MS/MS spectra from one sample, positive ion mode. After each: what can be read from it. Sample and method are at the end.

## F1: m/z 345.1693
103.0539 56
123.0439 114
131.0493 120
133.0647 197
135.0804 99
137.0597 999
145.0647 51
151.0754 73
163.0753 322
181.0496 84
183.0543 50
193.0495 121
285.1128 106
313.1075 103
Composition C20H25O5+; not identified further. (p = 1.00). RT = 3.0 min.
Annotated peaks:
  103.0539 C8H7+
  123.0439 C7H7O2+
  131.0493 C9H7O+
  133.0647 C9H9O+
  135.0804 C9H11O+
  137.0597 C8H9O2+
  145.0647 C10H9O+
  151.0754 C9H11O2+
  163.0753 C10H11O2+
  181.0496 C9H9O4+
  193.0495 C10H9O4+
  285.1128 C17H17O4+

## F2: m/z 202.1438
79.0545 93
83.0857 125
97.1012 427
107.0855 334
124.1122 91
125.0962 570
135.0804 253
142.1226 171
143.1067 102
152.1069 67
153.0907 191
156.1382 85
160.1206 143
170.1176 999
Ion C10H20NO3+, likely [M+H]+ of C10H19NO3; structure open. (p = 0.99). RT = 3.2 min.
Annotated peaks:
  79.0545 C6H7+
  83.0857 C6H11+
  97.1012 C7H13+
  107.0855 C8H11+
  124.1122 C8H14N+
  125.0962 C8H13O+
  135.0804 C9H11O+
  142.1226 C8H16NO+
  143.1067 C8H15O2+
  152.1069 C9H14NO+
  153.0907 C9H13O2+
  156.1382 C9H18NO+
  170.1176 C9H16NO2+
Chance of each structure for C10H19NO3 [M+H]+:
  methyl 9-amino-9-oxononanoate, COC(=O)CCCCCCCC(N)=O, p=0.42
  10-amino-10-oxodecanoic acid, NC(=O)CCCCCCCCC(=O)O, p=0.03
  8-amino-3,6-dimethyl-8-oxooctanoic acid, CC(CCC(C)CC(=O)O)CC(N)=O, p=0.03
  something else, p=0.52

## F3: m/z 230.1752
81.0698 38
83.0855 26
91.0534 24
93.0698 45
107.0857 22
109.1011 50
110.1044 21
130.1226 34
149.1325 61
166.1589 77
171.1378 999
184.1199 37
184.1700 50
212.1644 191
Ion C12H24NO3+, likely [M+H]+ of C12H23NO3; structure open. (p = 0.71). RT = 3.7 min.
Annotated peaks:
  93.0698 C7H9+
  109.1011 C8H13+
  149.1325 C11H17+
  166.1589 C11H20N+
  171.1378 C10H19O2+
  184.1700 C11H22NO+
  212.1644 C12H22NO2+

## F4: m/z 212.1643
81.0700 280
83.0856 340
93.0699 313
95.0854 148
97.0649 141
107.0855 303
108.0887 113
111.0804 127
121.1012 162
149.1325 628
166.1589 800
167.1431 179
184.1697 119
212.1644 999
Composition C12H22NO2+; not identified further. (p = 1.00). RT = 3.8 min.
Annotated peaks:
  81.0700 C6H9+
  83.0856 C6H11+
  93.0699 C7H9+
  95.0854 C7H11+
  97.0649 C6H9O+
  107.0855 C8H11+
  111.0804 C7H11O+
  121.1012 C9H13+
  149.1325 C11H17+
  166.1589 C11H20N+
  167.1431 C11H19O+
  184.1697 C11H22NO+
  212.1644 C12H22NO2+ (precursor)

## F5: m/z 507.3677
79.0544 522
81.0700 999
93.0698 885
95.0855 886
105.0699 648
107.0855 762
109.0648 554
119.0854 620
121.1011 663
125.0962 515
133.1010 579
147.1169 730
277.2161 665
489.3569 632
Composition C30H51O6+; not identified further. (p = 0.96). RT = 4.2 min.
Annotated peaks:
  79.0544 C6H7+
  81.0700 C6H9+
  93.0698 C7H9+
  95.0855 C7H11+
  105.0699 C8H9+
  107.0855 C8H11+
  109.0648 C7H9O+
  119.0854 C9H11+
  121.1011 C9H13+
  125.0962 C8H13O+
  133.1010 C10H13+
  147.1169 C11H15+
  277.2161 C18H29O2+
  489.3569 C30H49O5+

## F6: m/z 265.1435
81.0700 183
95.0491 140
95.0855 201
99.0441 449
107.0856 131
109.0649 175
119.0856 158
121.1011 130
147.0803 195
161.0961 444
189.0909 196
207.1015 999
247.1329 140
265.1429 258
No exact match. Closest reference: Dihydroartemisinin, CC1CCC2C(C)C(O)OC3OC4(C)CCC1C32OO4 ([M+H-2H2O]+ 249.1485), shifted by +15.9949 (+O). That gives C15H21O4+. The link is tentative. RT = 4.3 min.
Annotated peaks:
  81.0700 C6H9+
  95.0491 C6H7O+
  95.0855 C7H11+
  99.0441 C5H7O2+
  107.0856 C8H11+
  109.0649 C7H9O+
  119.0856 C9H11+
  121.1011 C9H13+
  147.0803 C10H11O+
  161.0961 C11H13O+
  189.0909 C12H13O2+
  207.1015 C12H15O3+
  247.1329 C15H19O3+
  265.1429 C15H21O4+ (precursor)

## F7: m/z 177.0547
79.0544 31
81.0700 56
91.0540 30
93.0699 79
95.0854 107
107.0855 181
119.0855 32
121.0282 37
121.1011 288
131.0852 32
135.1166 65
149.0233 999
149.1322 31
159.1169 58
Composition C10H9O3+; not identified further. (p = 0.96). RT = 4.7 min.
Annotated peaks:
  93.0699 C7H9+
  149.0233 C8H5O3+
Chance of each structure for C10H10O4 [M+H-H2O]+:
  Monoethyl phthalate, CCOC(=O)c1ccccc1C(=O)O, p=0.19
  something else, p=0.81

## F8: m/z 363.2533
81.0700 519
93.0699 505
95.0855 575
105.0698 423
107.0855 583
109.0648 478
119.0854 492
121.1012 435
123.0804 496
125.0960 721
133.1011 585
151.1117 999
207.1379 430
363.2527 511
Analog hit: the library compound | CC1=C(CCC(C)CC(=O)O)C2(C)CCCC(C)(C)C2C(=O)C1 | [M+H]+ | delta +42.0106 | +C2H2O. Ion C22H35O4+, neutral C22H34O4. The link is tentative. RT = 5.0 min.
Annotated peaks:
  81.0700 C6H9+
  93.0699 C7H9+
  95.0855 C7H11+
  105.0698 C8H9+
  107.0855 C8H11+
  109.0648 C7H9O+
  119.0854 C9H11+
  121.1012 C9H13+
  123.0804 C8H11O+
  125.0960 C8H13O+
  133.1011 C10H13+
  151.1117 C10H15O+
  207.1379 C13H19O2+
  363.2527 C22H35O4+ (precursor)

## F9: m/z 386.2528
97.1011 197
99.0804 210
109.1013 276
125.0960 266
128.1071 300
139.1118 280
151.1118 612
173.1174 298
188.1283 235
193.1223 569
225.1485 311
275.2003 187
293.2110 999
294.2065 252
Tentative composition C20H36NO6+. (p = 0.82). RT = 5.1 min.
Annotated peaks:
  97.1011 C7H13+
  99.0804 C6H11O+
  109.1013 C8H13+
  125.0960 C8H13O+
  128.1071 C7H14NO+
  139.1118 C9H15O+
  151.1118 C10H15O+
  173.1174 C9H17O3+
  188.1283 C9H18NO3+
  193.1223 C12H17O2+
  225.1485 C13H21O3+
  275.2003 C18H27O2+
  293.2110 C18H29O3+
  294.2065 C17H28NO3+

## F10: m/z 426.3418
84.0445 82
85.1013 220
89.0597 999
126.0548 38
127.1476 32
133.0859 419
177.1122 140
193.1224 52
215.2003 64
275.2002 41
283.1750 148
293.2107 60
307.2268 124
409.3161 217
Ion C21H48NO7+, likely [M+NH4]+ of C21H44O7; structure open. (p = 0.97). RT = 5.5 min.
Annotated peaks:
  85.1013 C6H13+
  89.0597 C4H9O2+
  133.0859 C6H13O3+
  177.1122 C8H17O4+
  193.1224 C12H17O2+
  215.2003 C13H27O2+
  283.1750 C12H27O7+
  409.3161 C21H45O7+
Chance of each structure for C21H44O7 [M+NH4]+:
  CCCCCCCCCOCCOCCOCCOCCOCCOCCO, p=0.49
  something else, p=0.51

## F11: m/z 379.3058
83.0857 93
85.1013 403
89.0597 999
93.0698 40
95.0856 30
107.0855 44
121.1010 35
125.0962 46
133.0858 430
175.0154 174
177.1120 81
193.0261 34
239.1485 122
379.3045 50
Composition C20H43O6+; not identified further. (p = 1.00). RT = 5.7 min.
Annotated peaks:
  83.0857 C6H11+
  85.1013 C6H13+
  89.0597 C4H9O2+
  107.0855 C8H11+
  125.0962 C8H13O+
  133.0858 C6H13O3+
  177.1120 C8H17O4+
  239.1485 C10H23O6+
  379.3045 C20H43O6+ (precursor)

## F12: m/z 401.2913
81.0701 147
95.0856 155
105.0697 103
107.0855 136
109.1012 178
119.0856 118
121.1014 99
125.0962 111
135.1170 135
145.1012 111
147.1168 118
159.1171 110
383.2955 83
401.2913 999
Formula C22H40O6 ([M+H]+), rings plus double bonds: 3. No structure assigned. RT = 5.9 min.
Annotated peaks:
  81.0701 C6H9+
  95.0856 C7H11+
  105.0697 C8H9+
  107.0855 C8H11+
  109.1012 C8H13+
  119.0856 C9H11+
  121.1014 C9H13+
  125.0962 C8H13O+
  135.1170 C10H15+
  145.1012 C11H13+
  147.1168 C11H15+
  159.1171 C12H15+
  401.2913 C22H41O6+ (precursor)

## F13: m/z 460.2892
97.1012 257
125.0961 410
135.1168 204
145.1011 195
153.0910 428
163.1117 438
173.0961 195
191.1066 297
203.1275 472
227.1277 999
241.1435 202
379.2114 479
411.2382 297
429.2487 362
Ion C23H42NO8+, likely [M+NH4]+ of C23H38O8; structure open. (p = 0.93). RT = 6.0 min.
Annotated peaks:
  97.1012 C7H13+
  125.0961 C8H13O+
  135.1168 C10H15+
  145.1011 C11H13+
  153.0910 C9H13O2+
  163.1117 C11H15O+
  173.0961 C12H13O+
  191.1066 C12H15O2+
  203.1275 C10H19O4+
  227.1277 C12H19O4+
  241.1435 C13H21O4+
  379.2114 C21H31O6+
  411.2382 C22H35O7+
  429.2487 C22H37O8+

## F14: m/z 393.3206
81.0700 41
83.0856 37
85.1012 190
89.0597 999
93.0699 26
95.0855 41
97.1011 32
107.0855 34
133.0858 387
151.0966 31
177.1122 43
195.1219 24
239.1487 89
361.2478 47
Composition C21H45O6+; not identified further. Likely class: Organooxygen compounds. (p = 0.99). RT = 6.3 min.
Annotated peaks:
  81.0700 C6H9+
  85.1012 C6H13+
  95.0855 C7H11+
  239.1487 C10H23O6+

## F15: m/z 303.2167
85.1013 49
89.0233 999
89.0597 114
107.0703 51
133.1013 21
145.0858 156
Ion C16H31O5+, likely [M+H]+ of C16H30O5; structure open. (p = 0.98). RT = 6.7 min.
Annotated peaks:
  85.1013 C6H13+
  89.0233 C3H5O3+
  89.0597 C4H9O2+
  107.0703 C4H11O3+
  145.0858 C7H13O3+

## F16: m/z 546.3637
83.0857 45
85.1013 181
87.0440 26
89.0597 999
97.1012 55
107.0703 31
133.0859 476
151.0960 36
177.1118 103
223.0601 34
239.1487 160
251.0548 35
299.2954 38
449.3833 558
Ion C25H56NO9S+, likely [M+NH4]+ of C25H52O9S; structure open. Likely class: Organic sulfuric acids and derivatives. (p = 0.91). RT = 7.5 min.
Annotated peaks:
  83.0857 C6H11+
  85.1013 C6H13+
  89.0597 C4H9O2+
  97.1012 C7H13+
  133.0859 C6H13O3+
  177.1118 C8H17O4+
  239.1487 C10H23O6+
  449.3833 C25H53O6+
Chance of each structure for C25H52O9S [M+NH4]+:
  CCCCCCCCCCCCCCCOCCOCCOCCOCCOCCOS(=O)(=O)O, p=0.47
  something else, p=0.53

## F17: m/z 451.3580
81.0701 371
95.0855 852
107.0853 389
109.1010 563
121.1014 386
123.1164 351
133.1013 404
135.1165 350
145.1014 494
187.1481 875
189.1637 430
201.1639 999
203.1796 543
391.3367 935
Composition C31H47O2+; not identified further. (p = 1.00). RT = 8.0 min.
Annotated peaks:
  81.0701 C6H9+
  95.0855 C7H11+
  107.0853 C8H11+
  109.1010 C8H13+
  121.1014 C9H13+
  123.1164 C9H15+
  133.1013 C10H13+
  135.1165 C10H15+
  145.1014 C11H13+
  187.1481 C14H19+
  189.1637 C14H21+
  201.1639 C15H21+
  203.1796 C15H23+
  391.3367 C29H43+

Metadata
Study organism: Homo sapiens
Acquired on: Q Exactive
Study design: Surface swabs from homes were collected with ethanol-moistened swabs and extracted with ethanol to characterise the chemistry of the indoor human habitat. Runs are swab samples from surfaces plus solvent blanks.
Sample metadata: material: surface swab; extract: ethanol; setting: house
Study: Homechem LCMS data
Accession: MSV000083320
